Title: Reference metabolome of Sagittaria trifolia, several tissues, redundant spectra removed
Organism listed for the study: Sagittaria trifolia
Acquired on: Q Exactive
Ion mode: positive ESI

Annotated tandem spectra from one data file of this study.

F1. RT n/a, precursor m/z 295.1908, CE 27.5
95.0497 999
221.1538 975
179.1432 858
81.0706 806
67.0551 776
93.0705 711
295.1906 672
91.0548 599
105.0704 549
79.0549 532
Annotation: Ion formula C17H27O4+; adduct and structure open.
Peak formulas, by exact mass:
295.1906: precursor
221.1538: C14H21O2+ (loss of C3H6O2)
179.1432: C12H19O+
105.0704: C8H9+
95.0497: C6H7O+
93.0705: C7H9+
91.0548: C7H7+
81.0706: C6H9+
79.0549: C6H7+
67.0551: C5H7+

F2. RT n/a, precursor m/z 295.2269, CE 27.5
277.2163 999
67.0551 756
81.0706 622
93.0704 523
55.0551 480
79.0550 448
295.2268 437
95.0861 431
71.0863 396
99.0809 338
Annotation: Ion formula C18H31O3+; adduct and structure open.
Peak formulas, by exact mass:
295.2268: precursor
277.2163: C18H29O2+ (loss of H2O)
99.0809: C6H11O+
95.0861: C7H11+
93.0704: C7H9+
81.0706: C6H9+
79.0550: C6H7+
71.0863: C5H11+
67.0551: C5H7+
55.0551: C4H7+

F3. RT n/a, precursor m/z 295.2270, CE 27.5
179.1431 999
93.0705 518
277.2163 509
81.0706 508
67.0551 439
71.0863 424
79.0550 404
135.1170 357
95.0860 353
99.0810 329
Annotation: Ion C18H31O3+, likely [M+H]+ of C18H30O3; structure open.
Peak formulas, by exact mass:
277.2163: C18H29O2+ (loss of H2O)
179.1431: C12H19O+
135.1170: C10H15+
99.0810: C6H11O+
95.0860: C7H11+
93.0705: C7H9+
81.0706: C6H9+
79.0550: C6H7+
71.0863: C5H11+
67.0551: C5H7+

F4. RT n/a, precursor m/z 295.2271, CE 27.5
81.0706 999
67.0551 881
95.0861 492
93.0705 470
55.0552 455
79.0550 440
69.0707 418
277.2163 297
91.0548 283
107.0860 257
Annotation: Ion formula C18H31O3+; adduct and structure open.
Peak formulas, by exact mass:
277.2163: C18H29O2+ (loss of H2O)
107.0860: C8H11+
95.0861: C7H11+
93.0705: C7H9+
91.0548: C7H7+
81.0706: C6H9+
79.0550: C6H7+
69.0707: C5H9+
67.0551: C5H7+
55.0552: C4H7+

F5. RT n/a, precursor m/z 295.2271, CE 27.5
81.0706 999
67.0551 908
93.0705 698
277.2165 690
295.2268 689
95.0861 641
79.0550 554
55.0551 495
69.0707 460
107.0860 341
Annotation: Ion formula C18H31O3+; adduct and structure open.
Peak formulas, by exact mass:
295.2268: precursor
277.2165: C18H29O2+ (loss of H2O)
107.0860: C8H11+
95.0861: C7H11+
93.0705: C7H9+
81.0706: C6H9+
79.0550: C6H7+
69.0707: C5H9+
67.0551: C5H7+
55.0551: C4H7+

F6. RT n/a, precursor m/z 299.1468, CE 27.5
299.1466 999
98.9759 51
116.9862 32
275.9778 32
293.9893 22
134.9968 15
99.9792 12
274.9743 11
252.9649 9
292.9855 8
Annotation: No annotation.

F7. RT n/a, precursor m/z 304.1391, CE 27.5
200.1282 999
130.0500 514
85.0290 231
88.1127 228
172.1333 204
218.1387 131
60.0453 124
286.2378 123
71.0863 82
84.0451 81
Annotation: Ion formula C13H22NO7+; adduct and structure open.
Peak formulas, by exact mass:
218.1387: C10H20NO4+ (loss of C3H2O3)
200.1282: C10H18NO3+
172.1333: C9H18NO2+
130.0500: C5H8NO3+
88.1127: C5H14N+
85.0290: C4H5O2+
84.0451: C4H6NO+
71.0863: C5H11+
60.0453: C2H6NO+

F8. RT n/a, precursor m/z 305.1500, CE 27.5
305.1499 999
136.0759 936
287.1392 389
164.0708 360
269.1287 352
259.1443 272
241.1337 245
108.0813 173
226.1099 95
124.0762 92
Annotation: Ion C16H21N2O4+, likely [M+H]+ of C16H20N2O4; structure open.
Peak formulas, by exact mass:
305.1499: precursor
287.1392: C16H19N2O3+ (loss of H2O)
269.1287: C16H17N2O2+ (loss of 2 H2O)
259.1443: C15H19N2O2+ (loss of CH2O2)
241.1337: C15H17N2O+ (loss of CH2O2 + H2O)
226.1099: C14H14N2O+•
164.0708: C9H10NO2+
136.0759: C8H10NO+
124.0762: C7H10NO+
108.0813: C7H10N+

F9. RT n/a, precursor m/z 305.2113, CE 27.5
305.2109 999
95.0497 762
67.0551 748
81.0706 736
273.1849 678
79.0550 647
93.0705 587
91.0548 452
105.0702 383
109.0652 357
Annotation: Ion formula C19H29O3+; adduct and structure open.
Peak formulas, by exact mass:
305.2109: precursor
273.1849: C18H25O2+ (loss of CH4O)
109.0652: C7H9O+
105.0702: C8H9+
95.0497: C6H7O+
93.0705: C7H9+
91.0548: C7H7+
81.0706: C6H9+
79.0550: C6H7+
67.0551: C5H7+

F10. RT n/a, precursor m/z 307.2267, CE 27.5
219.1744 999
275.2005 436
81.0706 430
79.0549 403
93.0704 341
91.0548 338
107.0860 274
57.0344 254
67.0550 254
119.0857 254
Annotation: Ion formula C19H31O3+; adduct and structure open.
Peak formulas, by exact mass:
275.2005: C18H27O2+ (loss of CH4O)
219.1744: C15H23O+ (loss of C4H8O2)
119.0857: C9H11+
107.0860: C8H11+
93.0704: C7H9+
91.0548: C7H7+
81.0706: C6H9+
79.0549: C6H7+
67.0550: C5H7+
57.0344: C3H5O+

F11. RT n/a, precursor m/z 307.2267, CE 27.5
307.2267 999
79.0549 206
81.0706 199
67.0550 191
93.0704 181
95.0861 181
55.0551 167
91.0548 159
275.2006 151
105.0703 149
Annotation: Ion formula C19H31O3+; adduct and structure open.
Peak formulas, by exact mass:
307.2267: precursor
275.2006: C18H27O2+ (loss of CH4O)
105.0703: C8H9+
95.0861: C7H11+
93.0704: C7H9+
91.0548: C7H7+
81.0706: C6H9+
79.0549: C6H7+
67.0550: C5H7+
55.0551: C4H7+

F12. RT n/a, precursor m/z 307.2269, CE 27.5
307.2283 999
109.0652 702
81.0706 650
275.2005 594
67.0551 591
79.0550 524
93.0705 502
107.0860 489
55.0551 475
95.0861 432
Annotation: Ion formula C19H31O3+; adduct and structure open.
Peak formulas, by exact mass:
307.2283: precursor
275.2005: C18H27O2+ (loss of CH4O)
109.0652: C7H9O+
107.0860: C8H11+
95.0861: C7H11+
93.0705: C7H9+
81.0706: C6H9+
79.0550: C6H7+
67.0551: C5H7+
55.0551: C4H7+
Candidates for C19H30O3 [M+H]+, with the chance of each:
CCC=CCC1C(=O)C=CC1CCCCCCCC(=O)OC, p=10%
other, p=90%

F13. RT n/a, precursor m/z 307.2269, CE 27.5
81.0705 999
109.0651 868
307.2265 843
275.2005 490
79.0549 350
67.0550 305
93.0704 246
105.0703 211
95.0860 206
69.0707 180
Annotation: Ion formula C19H31O3+; adduct and structure open.
Peak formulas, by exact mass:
307.2265: precursor
275.2005: C18H27O2+ (loss of CH4O)
109.0651: C7H9O+
105.0703: C8H9+
95.0860: C7H11+
93.0704: C7H9+
81.0705: C6H9+
79.0549: C6H7+
69.0707: C5H9+
67.0550: C5H7+

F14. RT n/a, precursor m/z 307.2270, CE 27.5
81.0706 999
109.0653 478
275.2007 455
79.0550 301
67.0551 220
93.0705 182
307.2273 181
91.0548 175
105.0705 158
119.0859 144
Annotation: Ion formula C19H31O3+; adduct and structure open.
Peak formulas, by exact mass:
307.2273: precursor
275.2007: C18H27O2+ (loss of CH4O)
119.0859: C9H11+
109.0653: C7H9O+
105.0705: C8H9+
93.0705: C7H9+
91.0548: C7H7+
81.0706: C6H9+
79.0550: C6H7+
67.0551: C5H7+

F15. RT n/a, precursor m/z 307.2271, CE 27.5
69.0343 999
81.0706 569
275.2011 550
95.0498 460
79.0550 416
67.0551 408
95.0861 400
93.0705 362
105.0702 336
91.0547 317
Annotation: Ion formula C19H31O3+; adduct and structure open.
Peak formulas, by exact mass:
275.2011: C18H27O2+ (loss of CH4O)
105.0702: C8H9+
95.0861: C7H11+
95.0498: C6H7O+
93.0705: C7H9+
91.0547: C7H7+
81.0706: C6H9+
79.0550: C6H7+
69.0343: C4H5O+
67.0551: C5H7+
Candidates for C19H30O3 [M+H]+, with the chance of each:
CCC=CCC1=C(CCCCCCCC(=O)OC)CCC1=O (in silico), p=7%
CCCC=CC1=C(CCCCCCCC(=O)OC)C(=O)CC1, p=4%
other, p=89%

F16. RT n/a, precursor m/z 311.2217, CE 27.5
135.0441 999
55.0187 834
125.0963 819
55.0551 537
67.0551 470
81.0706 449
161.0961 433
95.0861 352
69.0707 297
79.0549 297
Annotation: Ion formula C18H31O4+; adduct and structure open.
Peak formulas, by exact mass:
161.0961: C11H13O+
135.0441: C8H7O2+
125.0963: C8H13O+
95.0861: C7H11+
81.0706: C6H9+
79.0549: C6H7+
69.0707: C5H9+
67.0551: C5H7+
55.0551: C4H7+
55.0187: C3H3O+

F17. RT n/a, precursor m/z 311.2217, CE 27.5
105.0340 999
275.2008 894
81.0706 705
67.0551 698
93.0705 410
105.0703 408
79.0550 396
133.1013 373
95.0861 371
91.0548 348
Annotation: Precursor ion composition C18H31O4+; no structure assigned.
Peak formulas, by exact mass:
275.2008: C18H27O2+ (loss of 2 H2O)
133.1013: C10H13+
105.0703: C8H9+
105.0340: C7H5O+
95.0861: C7H11+
93.0705: C7H9+
91.0548: C7H7+
81.0706: C6H9+
79.0550: C6H7+
67.0551: C5H7+

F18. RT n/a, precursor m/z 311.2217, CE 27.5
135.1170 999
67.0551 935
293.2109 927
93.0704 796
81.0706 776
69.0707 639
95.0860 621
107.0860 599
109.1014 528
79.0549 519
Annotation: Ion formula C18H31O4+; adduct and structure open.
Peak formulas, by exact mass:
293.2109: C18H29O3+ (loss of H2O)
135.1170: C10H15+
109.1014: C8H13+
107.0860: C8H11+
95.0860: C7H11+
93.0704: C7H9+
81.0706: C6H9+
79.0549: C6H7+
69.0707: C5H9+
67.0551: C5H7+

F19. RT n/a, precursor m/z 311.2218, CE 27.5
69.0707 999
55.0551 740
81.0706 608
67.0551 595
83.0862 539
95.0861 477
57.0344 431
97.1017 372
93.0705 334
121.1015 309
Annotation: Ion formula C18H31O4+; adduct and structure open.
Peak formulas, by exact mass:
121.1015: C9H13+
97.1017: C7H13+
95.0861: C7H11+
93.0705: C7H9+
83.0862: C6H11+
81.0706: C6H9+
69.0707: C5H9+
67.0551: C5H7+
57.0344: C3H5O+
55.0551: C4H7+

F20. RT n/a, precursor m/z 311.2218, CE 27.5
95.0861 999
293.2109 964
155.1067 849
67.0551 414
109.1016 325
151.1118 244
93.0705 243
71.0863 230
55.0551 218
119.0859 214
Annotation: Ion formula C18H31O4+; adduct and structure open.
Peak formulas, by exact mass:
293.2109: C18H29O3+ (loss of H2O)
155.1067: C9H15O2+
151.1118: C10H15O+
119.0859: C9H11+
109.1016: C8H13+
95.0861: C7H11+
93.0705: C7H9+
71.0863: C5H11+
67.0551: C5H7+
55.0551: C4H7+

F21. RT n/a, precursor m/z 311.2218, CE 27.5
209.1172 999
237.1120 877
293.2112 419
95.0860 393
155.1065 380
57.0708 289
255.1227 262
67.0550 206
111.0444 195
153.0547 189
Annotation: Ion formula C18H31O4+; adduct and structure open.
Peak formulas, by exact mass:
293.2112: C18H29O3+ (loss of H2O)
209.1172: C12H17O3+
155.1065: C9H15O2+
153.0547: C8H9O3+
111.0444: C6H7O2+
95.0860: C7H11+
67.0550: C5H7+
57.0708: C4H9+

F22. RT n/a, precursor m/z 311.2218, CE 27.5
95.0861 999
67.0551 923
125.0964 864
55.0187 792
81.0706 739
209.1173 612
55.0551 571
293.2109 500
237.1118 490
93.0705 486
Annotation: Ion formula C18H31O4+; adduct and structure open.
Peak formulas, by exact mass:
293.2109: C18H29O3+ (loss of H2O)
209.1173: C12H17O3+
125.0964: C8H13O+
95.0861: C7H11+
93.0705: C7H9+
81.0706: C6H9+
67.0551: C5H7+
55.0551: C4H7+
55.0187: C3H3O+

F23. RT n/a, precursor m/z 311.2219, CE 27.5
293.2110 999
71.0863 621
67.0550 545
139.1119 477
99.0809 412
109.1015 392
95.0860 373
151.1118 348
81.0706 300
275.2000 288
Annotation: Ion formula C18H31O4+; adduct and structure open.
Peak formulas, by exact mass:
293.2110: C18H29O3+ (loss of H2O)
275.2000: C18H27O2+ (loss of 2 H2O)
151.1118: C10H15O+
139.1119: C9H15O+
109.1015: C8H13+
99.0809: C6H11O+
95.0860: C7H11+
81.0706: C6H9+
71.0863: C5H11+
67.0550: C5H7+

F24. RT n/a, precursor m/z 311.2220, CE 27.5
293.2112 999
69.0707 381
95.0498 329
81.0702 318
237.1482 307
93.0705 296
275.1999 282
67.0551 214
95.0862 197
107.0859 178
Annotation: Ion formula C18H31O4+; adduct and structure open.
Peak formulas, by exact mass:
293.2112: C18H29O3+ (loss of H2O)
237.1482: C14H21O3+ (loss of C4H10O)
107.0859: C8H11+
95.0862: C7H11+
95.0498: C6H7O+
93.0705: C7H9+
81.0702: C6H9+
69.0707: C5H9+
67.0551: C5H7+

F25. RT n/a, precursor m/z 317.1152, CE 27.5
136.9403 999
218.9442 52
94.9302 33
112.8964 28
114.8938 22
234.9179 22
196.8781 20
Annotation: Not annotated.

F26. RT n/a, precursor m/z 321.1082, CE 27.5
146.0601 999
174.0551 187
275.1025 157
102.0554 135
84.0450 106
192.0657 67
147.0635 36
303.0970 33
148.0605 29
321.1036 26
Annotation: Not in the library, but it fragments like Indole-3-acetyl-L-glutamic acid (O=C(O)CCC(NC(=O)Cc1c[nH]c2ccccc12)C(=O)O) offset by +15.9949 = +O. Ion C15H17N2O6+, neutral C15H16N2O6. Likely change: an extra oxygen (hydroxylated or oxidized form). Treat the relationship as a lead only.
Peak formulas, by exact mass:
275.1025: C14H15N2O4+ (loss of CH2O2)
192.0657: C10H10NO3+
174.0551: C10H8NO2+
148.0605: C5H10NO4+
146.0601: C9H8NO+
102.0554: C4H8NO2+

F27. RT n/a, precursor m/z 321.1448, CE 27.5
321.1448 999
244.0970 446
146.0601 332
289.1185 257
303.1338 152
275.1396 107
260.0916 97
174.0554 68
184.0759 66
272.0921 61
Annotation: Ion C16H21N2O5+, likely [M+H]+ of C16H20N2O5; structure open.
Peak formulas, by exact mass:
321.1448: precursor
303.1338: C16H19N2O4+ (loss of H2O)
289.1185: C15H17N2O4+ (loss of CH4O)
275.1396: C15H19N2O3+ (loss of CH2O2)
272.0921: C15H14NO4+ (loss of CH7NO)
260.0916: C14H14NO4+ (loss of C2H7NO)
244.0970: C14H14NO3+ (loss of C2H7NO2)
184.0759: C12H10NO+
174.0554: C10H8NO2+
146.0601: C9H8NO+
Candidates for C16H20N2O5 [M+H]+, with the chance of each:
COC1=C(C)C(=O)C2=C(C1=O)C(CO)C1(OC)C3C(CN21)N3C, p=21%
COC1=C(C)C(=O)C2=C(C1=O)C1CN(C)C(=O)C(C2OC)N1C, p=5%
other, p=74%

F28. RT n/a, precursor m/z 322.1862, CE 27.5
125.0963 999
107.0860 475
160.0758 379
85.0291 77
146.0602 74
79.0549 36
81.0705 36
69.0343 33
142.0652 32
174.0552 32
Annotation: Ion formula C14H28NO7+; adduct and structure open.
Peak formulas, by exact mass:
160.0758: C10H10NO+
125.0963: C8H13O+
107.0860: C8H11+
85.0291: C4H5O2+

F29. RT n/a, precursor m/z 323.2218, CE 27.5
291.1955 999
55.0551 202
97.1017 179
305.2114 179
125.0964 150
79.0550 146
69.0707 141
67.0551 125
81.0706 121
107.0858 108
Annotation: Ion formula C19H31O4+; adduct and structure open.
Peak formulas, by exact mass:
305.2114: C19H29O3+ (loss of H2O)
291.1955: C18H27O3+ (loss of CH4O)
125.0964: C8H13O+
107.0858: C8H11+
97.1017: C7H13+
81.0706: C6H9+
79.0550: C6H7+
69.0707: C5H9+
67.0551: C5H7+
55.0551: C4H7+

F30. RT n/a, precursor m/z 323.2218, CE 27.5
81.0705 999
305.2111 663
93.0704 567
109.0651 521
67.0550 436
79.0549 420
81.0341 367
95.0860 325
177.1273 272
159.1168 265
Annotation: Ion formula C19H31O4+; adduct and structure open.
Peak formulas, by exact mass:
305.2111: C19H29O3+ (loss of H2O)
177.1273: C12H17O+
159.1168: C12H15+
109.0651: C7H9O+
95.0860: C7H11+
93.0704: C7H9+
81.0705: C6H9+
81.0341: C5H5O+
79.0549: C6H7+
67.0550: C5H7+
